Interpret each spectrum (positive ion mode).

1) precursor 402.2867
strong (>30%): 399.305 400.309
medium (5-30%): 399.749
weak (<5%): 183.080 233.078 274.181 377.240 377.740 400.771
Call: No confident match or formula. RT 6.0 min.

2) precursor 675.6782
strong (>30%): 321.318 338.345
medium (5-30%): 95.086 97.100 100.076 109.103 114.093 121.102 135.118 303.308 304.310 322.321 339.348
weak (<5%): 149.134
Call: Composition C44H87N2O2+; not identified further. Likely class: Fatty Acyls. RT 8.1 min.
Peak assignments: 95.086 C7H11+; 97.100 C7H13+; 100.076 C5H10NO+; 109.103 C8H13+; 114.093 C6H12NO+; 121.102 C9H13+; 135.118 C10H15+; 149.134 C11H17+; 303.308 C22H39+; 321.318 C22H41O+; 338.345 C22H44NO+

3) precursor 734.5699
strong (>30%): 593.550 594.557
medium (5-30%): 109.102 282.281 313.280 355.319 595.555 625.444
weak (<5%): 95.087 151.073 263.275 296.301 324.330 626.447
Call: phosphatidylethanolamine; PE 35:0; C40H80NO8P; [M+H]+. Sum composition; the individual chains are not resolved. RT 8.0 min.
Peak assignments: 95.087 C7H11+; 109.102 C8H13+; 282.281 C18H36NO+; 324.330 C21H42NO+; 355.319 C22H43O3+; 593.550 C38H73O4+

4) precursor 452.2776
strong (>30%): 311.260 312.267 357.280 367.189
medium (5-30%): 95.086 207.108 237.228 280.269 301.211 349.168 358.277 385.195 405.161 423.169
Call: [M+H]+ of LPE 16:1, C21H42NO7P (rule-based lipid annotation). RT 4.9 min.
Peak assignments: 95.086 C7H11+; 311.260 C19H35O3+; 367.189 C16H32O7P+ loss of C5H11N

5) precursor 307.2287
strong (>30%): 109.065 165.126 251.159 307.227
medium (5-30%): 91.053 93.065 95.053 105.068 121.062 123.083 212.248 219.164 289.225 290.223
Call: Composition C19H31O3+; not identified further. RT 5.2 min.
Peak assignments: 91.053 C7H7+; 109.065 C7H9O+; 165.126 C11H17O+; 307.227 C19H31O3+ (precursor)

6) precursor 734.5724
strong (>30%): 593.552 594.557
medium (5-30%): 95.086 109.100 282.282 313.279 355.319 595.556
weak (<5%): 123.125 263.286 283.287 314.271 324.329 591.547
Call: [M+H]+ of PE 35:0, C40H80NO8P (rule-based lipid annotation). Only the total of carbons and double bonds is known. RT 9.7 min.
Peak assignments: 95.086 C7H11+; 109.100 C8H13+; 282.282 C18H36NO+; 314.271 C18H36NO3+; 355.319 C22H43O3+; 593.552 C38H73O4+

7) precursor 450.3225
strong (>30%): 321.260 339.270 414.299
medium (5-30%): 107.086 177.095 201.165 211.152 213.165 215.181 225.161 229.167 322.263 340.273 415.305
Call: [M+H]+ of C26H43NO5. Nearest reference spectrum glycodeoxycholic acid, CC(CCC(=O)NCC(=O)O)C1CCC2C3CCC4CC(O)CCC4(C)C3CC(O)C12C; the fit is partial, so an isomer is as likely. Compound class: Steroids and steroid derivatives. RT 4.2 min.
Peak assignments: 107.086 C8H11+; 201.165 C15H21+; 213.165 C16H21+; 215.181 C16H23+; 225.161 C17H21+; 339.270 C24H35O+; 414.299 C26H40NO3+ loss of 2 H2O

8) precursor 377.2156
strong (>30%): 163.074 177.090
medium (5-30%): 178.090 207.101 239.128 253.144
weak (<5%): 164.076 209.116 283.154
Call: Level 2: C14H28N6O6 | [M+H]+ | COCN(CO)c1nc(N(COC)COC)nc(N(COC)COC)n1. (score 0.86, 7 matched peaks). RT 2.8 min.
Peak assignments: 283.154 C11H19N6O3+ loss of C3H10O3

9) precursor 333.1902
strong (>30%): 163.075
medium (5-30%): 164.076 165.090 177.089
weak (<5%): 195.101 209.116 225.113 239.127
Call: C12H25N6O5+; most likely C12H24N6O5 as [M+H]+. No structure assigned. RT 2.3 min.
Possible structures for C12H24N6O5 [M+H]+ (probability): 47% COCN(COC)c1nc(NCO)nc(N(COC)COC)n1; 30% COCNc1nc(N(CO)COC)nc(N(COC)COC)n1; 23% none of these

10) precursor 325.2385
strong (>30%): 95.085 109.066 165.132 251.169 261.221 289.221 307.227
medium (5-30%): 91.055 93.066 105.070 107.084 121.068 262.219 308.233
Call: Composition C19H33O4+; not identified further. RT 5.2 min.
Peak assignments: 91.055 C7H7+; 95.085 C7H11+; 105.070 C8H9+; 107.084 C8H11+; 109.066 C7H9O+; 261.221 C18H29O+ loss of CH2O2 + H2O; 307.227 C19H31O3+ loss of H2O
Possible structures for C19H32O4 [M+H]+ (probability): 11% Protolichesterinic acid, C=C1C(=O)OC(CCCCCCCCCCCCC)C1C(=O)O; 6% 5-oxo-4-propan-2-ylidene-2-undecyloxolane-3-carboxylic acid, CCCCCCCCCCCC1OC(=O)C(=C(C)C)C1C(=O)O; 83% none of these

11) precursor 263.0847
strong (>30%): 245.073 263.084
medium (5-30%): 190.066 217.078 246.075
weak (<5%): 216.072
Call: C16H11N2O2+; most likely C16H10N2O2 as [M+H]+. No structure assigned. RT 3.2 min.
Peak assignments: 190.066 C14H8N+ loss of C2H3NO2; 217.078 C15H9N2+ loss of CH2O2; 245.073 C16H9N2O+ loss of H2O; 263.084 C16H11N2O2+ (precursor)
Possible structures for C16H10N2O2 [M+H]+ (probability): 10% 5,12-dihydroquinolino[4,3-b]quinoline-6,7-dione, O=c1[nH]c2ccccc2c2[nH]c3ccccc3c(=O)c12; 8% 5,8-dihydroquinolino[3,4-c]quinoline-6,7-dione, O=c1[nH]c2ccccc2c2c1c(=O)[nH]c1ccccc12; 5% 6H-indolo[2,3-b]quinoline-4-carboxylic acid, O=C(O)c1cccc2cc3c(nc12)[nH]c1ccccc13; 77% none of these

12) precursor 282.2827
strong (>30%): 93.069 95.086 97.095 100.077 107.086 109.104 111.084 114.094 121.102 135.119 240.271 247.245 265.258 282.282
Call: Composition C18H36NO+; not identified further. RT 6.9 min.
Peak assignments: 93.069 C7H9+; 95.086 C7H11+; 100.077 C5H10NO+; 107.086 C8H11+; 121.102 C9H13+; 240.271 C16H34N+ loss of C2H2O; 247.245 C18H31+ loss of H2O + NH3; 282.282 C18H36NO+ (precursor)

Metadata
Source given for the study: Actinomyces
Acquired on: micrOTOF-Q II
Sample: treatment: monoculture
Data set: Marine Actinos including LomC and Lym standards
